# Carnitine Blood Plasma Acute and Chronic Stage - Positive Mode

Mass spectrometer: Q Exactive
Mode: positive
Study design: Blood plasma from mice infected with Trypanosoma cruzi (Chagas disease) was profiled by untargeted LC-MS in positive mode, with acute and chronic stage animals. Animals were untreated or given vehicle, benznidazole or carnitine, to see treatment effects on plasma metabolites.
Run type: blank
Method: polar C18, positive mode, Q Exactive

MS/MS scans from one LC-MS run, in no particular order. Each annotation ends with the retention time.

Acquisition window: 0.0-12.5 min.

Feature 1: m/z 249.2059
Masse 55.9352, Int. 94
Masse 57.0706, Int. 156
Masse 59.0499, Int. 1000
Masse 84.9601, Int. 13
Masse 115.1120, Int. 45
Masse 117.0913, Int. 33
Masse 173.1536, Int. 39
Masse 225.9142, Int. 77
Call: C13H29O4+; most likely C13H28O4 as [M+H]+. No structure assigned. Likely class: Organooxygen compounds. Confidence 0.98. Observed at 5.20 min.
Possible structures for C13H28O4 [M+H]+ (probability): Tri(propylene glycol) butyl ether, CCCCOCC(C)OCC(C)OCC(C)O: 0.11 | 2-[2-(2-butoxypropoxy)propoxy]propan-1-ol, CCCCOC(C)COC(C)COC(C)CO: 0.04 | 3-[3-(3-butoxypropoxy)propoxy]propan-1-ol, CCCCOCCCOCCCOCCCO: 0.03 | none of these: 0.82
Annotated peaks: 57.0706 C4H9+ | 59.0499 C3H7O+ | 115.1120 C7H15O+

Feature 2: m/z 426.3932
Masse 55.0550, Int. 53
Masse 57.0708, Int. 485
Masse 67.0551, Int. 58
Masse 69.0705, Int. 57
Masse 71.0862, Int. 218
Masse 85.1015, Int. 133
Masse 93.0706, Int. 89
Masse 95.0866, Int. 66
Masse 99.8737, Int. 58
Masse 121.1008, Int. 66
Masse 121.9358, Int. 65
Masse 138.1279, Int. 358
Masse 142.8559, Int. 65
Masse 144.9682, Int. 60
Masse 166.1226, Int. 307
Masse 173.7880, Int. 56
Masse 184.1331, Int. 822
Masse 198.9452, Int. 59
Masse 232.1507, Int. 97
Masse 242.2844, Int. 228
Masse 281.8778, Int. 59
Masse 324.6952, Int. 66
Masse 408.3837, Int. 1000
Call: C26H52NO3+; most likely C26H51NO3 as [M+H]+. No structure assigned. Likely class: Fatty Acyls. Confidence 0.88. Observed at 8.86 min.
Possible structures for C26H51NO3 [M+H]+ (probability): CCCCCCCCCCCCCCCCNC(=O)CCCCCCCCC(=O)O (in silico): 0.20 | none of these: 0.80
Annotated peaks: 55.0550 C4H7+ | 57.0708 C4H9+ | 67.0551 C5H7+ | 69.0705 C5H9+ | 71.0862 C5H11+ | 85.1015 C6H13+ | 93.0706 C7H9+ | 95.0866 C7H11+ | 121.1008 C9H13+ | 138.1279 C9H16N+ | 166.1226 C10H16NO+ | 184.1331 C10H18NO2+ | 242.2844 C16H36N+ | 408.3837 C26H50NO2+ (H2O lost)

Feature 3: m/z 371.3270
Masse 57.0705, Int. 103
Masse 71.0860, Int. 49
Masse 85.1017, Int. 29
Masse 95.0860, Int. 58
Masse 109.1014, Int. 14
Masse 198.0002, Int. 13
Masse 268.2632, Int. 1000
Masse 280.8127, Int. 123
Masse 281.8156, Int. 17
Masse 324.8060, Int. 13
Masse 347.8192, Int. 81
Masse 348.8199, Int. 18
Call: The ion is C21H43N2O3+. Confidence 0.99. Observed at 5.94 min.
Annotated peaks: 57.0705 C4H9+ | 71.0860 C5H11+ | 95.0860 C7H11+ | 268.2632 C17H34NO+

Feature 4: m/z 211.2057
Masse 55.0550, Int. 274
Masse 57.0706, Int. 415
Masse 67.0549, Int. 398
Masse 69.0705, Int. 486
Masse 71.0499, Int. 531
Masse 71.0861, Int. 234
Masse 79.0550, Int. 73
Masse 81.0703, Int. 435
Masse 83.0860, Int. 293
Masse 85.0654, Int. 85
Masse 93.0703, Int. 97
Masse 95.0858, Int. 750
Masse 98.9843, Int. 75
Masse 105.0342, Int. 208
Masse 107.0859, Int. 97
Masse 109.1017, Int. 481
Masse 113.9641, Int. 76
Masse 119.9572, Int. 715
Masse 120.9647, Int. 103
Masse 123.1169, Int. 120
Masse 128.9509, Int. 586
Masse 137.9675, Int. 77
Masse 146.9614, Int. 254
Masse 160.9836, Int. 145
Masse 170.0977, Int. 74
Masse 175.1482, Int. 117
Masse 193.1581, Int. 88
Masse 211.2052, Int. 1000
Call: The ion is C14H27O+. Confidence 0.96. Observed at 6.81 min.
Possible structures for C14H28O2 [M+H-H2O]+ (probability): Myristic acid, CCCCCCCCCCCCCC(=O)O: 0.28 | 1-hydroxytetradecan-4-one, CCCCCCCCCCC(=O)CCCO: 0.12 | dodecanoyl monoethanol, CCCCCCCCCCCC(=O)CCO: 0.05 | CCCCCCCCCCC(=O)CC(C)O (in silico): 0.05 | none of these: 0.50
Annotated peaks: 55.0550 C4H7+ | 57.0706 C4H9+ | 67.0549 C5H7+ | 69.0705 C5H9+ | 71.0499 C4H7O+ | 71.0861 C5H11+ | 79.0550 C6H7+ | 81.0703 C6H9+ | 83.0860 C6H11+ | 85.0654 C5H9O+ | 93.0703 C7H9+ | 95.0858 C7H11+ | 107.0859 C8H11+ | 109.1017 C8H13+ | 123.1169 C9H15+ (C5H12O lost) | 211.2052 C14H27O+ (precursor)

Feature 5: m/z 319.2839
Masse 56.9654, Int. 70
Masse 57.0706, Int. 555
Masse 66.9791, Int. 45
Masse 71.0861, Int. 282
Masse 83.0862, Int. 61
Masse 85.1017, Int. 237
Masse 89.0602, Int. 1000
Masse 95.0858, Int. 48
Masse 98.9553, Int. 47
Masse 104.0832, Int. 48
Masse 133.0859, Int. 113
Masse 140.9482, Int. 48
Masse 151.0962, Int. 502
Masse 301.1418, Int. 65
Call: Neutral formula C18H38O4 ([M+H]+); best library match Triethylene Glycol Monododecyl Ether, SMILES CCCCCCCCCCCCOCCOCCOCCO. Chain, branch and double-bond positions are not determined. Observed at 7.52 min.
Annotated peaks: 57.0706 C4H9+ | 71.0861 C5H11+ | 85.1017 C6H13+ | 151.0962 C6H15O4+
